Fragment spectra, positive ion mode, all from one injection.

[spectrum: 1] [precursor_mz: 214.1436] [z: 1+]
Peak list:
(79.0548 0.05) [C6H7+]
(81.0704 0.06) [C6H9+]
(83.0860 0.05) [C6H11+]
(93.0703 0.05) [C7H9+]
(95.0859 0.07) [C7H11+]
(97.1015 0.10) [C7H13+]
(107.0858 0.17) [C8H11+]
(109.1014 0.05) [C8H13+]
(125.0961 0.18) [C8H13O+]
(135.0804 0.08) [C9H11O+]
(153.0909 0.08) [C9H13O2+]
(170.1173 0.06) [C9H16NO2+]
(178.1224 0.05) [C11H16NO+]
(189.1119 0.09)
(196.1331 1.00) [C11H18NO2+]
(197.1364 0.15)
(214.1434 0.09) [C11H20NO3+ (precursor)]
//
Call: The ion is C11H20NO3+. Confidence 1.00. Retention time: 3.9 min.

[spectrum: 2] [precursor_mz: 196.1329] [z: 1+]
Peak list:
(79.0548 0.34) [C6H7+]
(81.0704 0.54) [C6H9+]
(83.0861 0.16) [C6H11+]
(91.0556 0.20)
(93.0703 0.38) [C7H9+]
(95.0859 0.41) [C7H11+]
(97.1016 0.19) [C7H13+]
(107.0858 0.59) [C8H11+]
(109.1027 0.28)
(113.9652 0.24)
(119.0857 0.17) [C9H11+]
(125.0962 0.32) [C8H13O+]
(133.1012 0.26)
(135.0804 0.27) [C9H11O+]
(135.1168 0.24) [C10H15+]
(153.0908 0.18) [C9H13O2+]
(179.0701 0.26)
(196.1331 1.00) [C11H18NO2+ (precursor)]
//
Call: The ion is C11H18NO2+. Confidence 0.92. Retention time: 3.9 min.

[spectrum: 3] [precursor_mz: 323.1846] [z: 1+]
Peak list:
(81.0704 0.19) [C6H9+]
(93.0703 0.13) [C7H9+]
(95.0859 0.18) [C7H11+]
(119.0856 0.13) [C9H11+]
(121.1012 0.12)
(133.1011 0.13)
(137.0960 0.15) [C9H13O+]
(145.1009 0.12) [C11H13+]
(161.0958 0.18) [C11H13O+]
(213.1634 0.19) [C16H21+]
(231.1740 0.16) [C16H23O+]
(241.1583 0.21) [C17H21O+]
(259.1689 0.50) [C17H23O2+]
(277.1793 0.26) [C17H25O3+]
(287.1637 0.43) [C18H23O3+]
(305.1742 1.00) [C18H25O4+]
(306.1774 0.25)
(323.1835 0.21) [C18H27O5+ (precursor)]
//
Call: The ion is C18H27O5+. Confidence 0.98. Retention time: 3.9 min.

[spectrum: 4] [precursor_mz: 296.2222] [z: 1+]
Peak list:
(81.0704 0.07) [C6H9+]
(93.0703 0.06) [C7H9+]
(95.0859 0.08) [C7H11+]
(99.0808 0.05) [C6H11O+]
(107.0858 0.05) [C8H11+]
(119.0856 0.06) [C9H11+]
(121.1013 0.05)
(133.1011 0.04)
(135.1167 0.05) [C10H15+]
(151.1115 0.05) [C10H15O+]
(277.2157 0.05)
(278.2111 1.00) [C17H28NO2+]
(279.2133 0.22)
(296.2216 0.75) [C17H30NO3+ (precursor)]
//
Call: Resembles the [M+H]+ spectrum of FA 18:3;O (m/z 295.2268); the precursor differs by +N -CH. Formula C17H29NO3, [M+H]+. The formula is firmer than the structure. Retention time: 4.0 min.

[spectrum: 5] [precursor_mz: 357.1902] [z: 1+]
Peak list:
(79.0548 0.19) [C6H7+]
(81.0704 0.34) [C6H9+]
(91.0546 0.41) [C7H7+]
(93.0703 0.38) [C7H9+]
(95.0859 0.30) [C7H11+]
(105.0702 0.53) [C8H9+]
(107.0858 0.37) [C8H11+]
(117.0700 0.21) [C9H9+]
(119.0857 1.00) [C9H11+]
(123.0805 0.82) [C8H11O+]
(131.0855 0.24) [C10H11+]
(133.1012 0.35)
(135.1167 0.38) [C10H15+]
(159.1167 0.68) [C12H15+]
(177.1272 0.66) [C12H17O+]
(183.1014 0.53) [C10H15O3+]
(230.1749 0.46)
(237.1483 0.39) [C14H21O3+]
//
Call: The ion is C18H29O7+. Confidence 1.00. Retention time: 4.0 min.

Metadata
Sample origin: Homo sapiens
Instrument: Q Exactive
Preparation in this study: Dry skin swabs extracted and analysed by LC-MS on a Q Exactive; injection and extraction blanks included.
Clinical group: post rupture
Material: skin swab, left hip (dry swab)
Time: 14 days since placement
Study: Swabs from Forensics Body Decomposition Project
Tags: Corpse, Swab, Decomposition
